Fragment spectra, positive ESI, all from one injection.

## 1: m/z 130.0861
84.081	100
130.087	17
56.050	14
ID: Likely formula C6H11NO2 ([M+H]+, ion C6H12NO2+). Likely class: Carboxylic acids and derivatives. It comes off at 16.8 min. Collision energy 53.
Peak formulas, by exact mass: 56.050: C3H6N+; 84.081: C5H10N+; 130.087: C6H12NO2+ (precursor)
Structure candidates for C6H11NO2 [M+H]+, most likely first: 0.14 Pipecolic acid, O=C(O)C1CCCCN1; 0.04 cycloleucine, NC1(C(=O)O)CCCC1; 0.04 N-Methyl-L-proline, CN1CCCC1C(=O)O; 0.78 other

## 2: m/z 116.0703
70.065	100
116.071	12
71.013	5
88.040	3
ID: Ion formula C5H10NO2+; adduct and structure open. Likely class: Carboxylic acids and derivatives. Possibly formed in the source. It comes off at 16.8 min. Collision energy 53.
Peak formulas, by exact mass: 70.065: C4H8N+; 71.013: C3H3O2+; 116.071: C5H10NO2+ (precursor)

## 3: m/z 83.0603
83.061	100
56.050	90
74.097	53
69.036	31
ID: Ion formula C4H7N2+; adduct and structure open. Likely class: Azoles. Possibly formed in the source. It comes off at 16.8 min. Collision energy 53.
Peak formulas, by exact mass: 56.050: C3H6N+; 83.061: C4H7N2+ (precursor)

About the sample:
Source: Rattus norvegicus
Instrument: Thermo Q Exactive Orbitrap
Sample metadata: treatment: vehicle (saline); material: serum; time: 3 weeks treatment; health: control (group housed); group: Control; chromatography: HILIC; SeQuant ZIC-HILIC (150 x 2.1mm,5um)
Dataset: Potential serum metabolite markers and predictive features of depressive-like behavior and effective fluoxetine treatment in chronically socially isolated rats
